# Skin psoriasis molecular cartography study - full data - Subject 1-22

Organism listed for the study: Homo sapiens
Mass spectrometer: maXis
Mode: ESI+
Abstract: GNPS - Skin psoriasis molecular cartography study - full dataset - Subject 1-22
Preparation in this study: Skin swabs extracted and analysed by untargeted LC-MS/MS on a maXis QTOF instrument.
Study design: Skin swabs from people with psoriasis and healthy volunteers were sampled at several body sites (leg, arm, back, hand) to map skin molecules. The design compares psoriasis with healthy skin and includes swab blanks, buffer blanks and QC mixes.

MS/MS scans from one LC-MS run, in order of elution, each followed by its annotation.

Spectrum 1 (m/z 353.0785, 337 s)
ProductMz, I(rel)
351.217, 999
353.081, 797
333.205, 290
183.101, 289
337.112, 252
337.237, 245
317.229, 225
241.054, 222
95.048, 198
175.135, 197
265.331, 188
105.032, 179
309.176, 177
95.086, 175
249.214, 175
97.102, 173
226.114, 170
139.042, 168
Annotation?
No annotation.

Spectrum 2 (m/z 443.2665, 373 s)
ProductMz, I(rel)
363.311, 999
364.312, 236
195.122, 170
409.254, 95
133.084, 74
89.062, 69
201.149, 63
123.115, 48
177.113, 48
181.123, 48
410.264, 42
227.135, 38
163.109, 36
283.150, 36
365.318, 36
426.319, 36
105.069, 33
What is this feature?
The ion is C20H43O8S+. Another ion of the same compound would help confirm this.
Fragment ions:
177.113: C8H17O4+
181.123: C11H17O2+
201.149: C11H21O3+
363.311: C20H43O5+ (loss of SO3)

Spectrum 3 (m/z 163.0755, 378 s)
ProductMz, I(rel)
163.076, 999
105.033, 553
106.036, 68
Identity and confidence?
The ion is C10H11O2+. May be an in-source fragment.
Fragment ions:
105.033: C7H5O+ (loss of C3H6O)
163.076: precursor

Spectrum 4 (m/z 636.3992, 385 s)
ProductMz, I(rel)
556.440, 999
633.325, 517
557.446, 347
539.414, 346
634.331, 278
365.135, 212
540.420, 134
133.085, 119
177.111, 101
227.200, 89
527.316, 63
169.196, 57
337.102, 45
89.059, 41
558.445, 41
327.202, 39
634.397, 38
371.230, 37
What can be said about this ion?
Not annotated.

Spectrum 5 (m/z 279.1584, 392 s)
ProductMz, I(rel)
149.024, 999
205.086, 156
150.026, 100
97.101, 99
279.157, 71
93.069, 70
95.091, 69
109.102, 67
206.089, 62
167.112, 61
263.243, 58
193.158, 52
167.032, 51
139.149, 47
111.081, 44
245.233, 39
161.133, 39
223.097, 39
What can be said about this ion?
C16H23O4+; most likely C16H22O4 as [M+H]+. No structure assigned. Class: Benzene and substituted derivatives.
Fragment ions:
93.069: C7H9+ (loss of C9H14O4)
97.101: C7H13+ (loss of C9H10O4)
111.081: C7H11O+ (loss of C9H12O3)
139.149: C10H19+ (loss of C6H4O4)
149.024: C8H5O3+ (loss of C8H18O)
193.158: C13H21O+ (loss of C3H2O3)
205.086: C12H13O3+ (loss of C4H10O)
279.157: precursor
Possible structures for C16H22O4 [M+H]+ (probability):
Dibutyl phthalate, CCCCOC(=O)c1ccccc1C(=O)OCCCC 0.26
Diisobutyl phthalate, CC(C)COC(=O)c1ccccc1C(=O)OCC(C)C 0.05
Octyl hydrogen phthalate, CCCCCCCCOC(=O)c1ccccc1C(=O)O 0.03
Butyl isobutyl phthalate, CCCCOC(=O)c1ccccc1C(=O)OCC(C)C 0.03
none of these 0.63

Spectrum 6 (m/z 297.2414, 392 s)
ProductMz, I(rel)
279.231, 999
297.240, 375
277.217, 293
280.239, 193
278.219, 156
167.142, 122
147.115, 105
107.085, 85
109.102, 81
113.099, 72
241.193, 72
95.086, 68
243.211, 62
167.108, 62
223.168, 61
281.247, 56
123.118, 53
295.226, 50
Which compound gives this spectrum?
The ion is C18H33O3+.
Fragment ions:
95.086: C7H11+
107.085: C8H11+ (loss of C10H22O3)
109.102: C8H13+ (loss of C10H20O3)
167.108: C10H15O2+ (loss of C8H18O)
243.211: C18H27+ (loss of 3 H2O)
279.231: C18H31O2+ (loss of H2O)
297.240: precursor

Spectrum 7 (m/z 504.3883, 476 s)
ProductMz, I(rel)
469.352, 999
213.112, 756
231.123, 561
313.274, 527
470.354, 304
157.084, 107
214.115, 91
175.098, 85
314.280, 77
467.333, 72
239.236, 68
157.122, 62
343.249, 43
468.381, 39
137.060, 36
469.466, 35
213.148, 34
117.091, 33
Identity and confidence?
C27H54NO7+; most likely C27H50O7 as [M+NH4]+. No structure assigned. Class: Glycerolipids.
Fragment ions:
157.122: C9H17O2+
213.112: C11H17O4+
231.123: C11H19O5+
313.274: C19H37O3+ (loss of C8H17NO4)
343.249: C19H35O5+ (loss of C8H19NO2)
469.352: C27H49O6+ (loss of H2O + NH3)
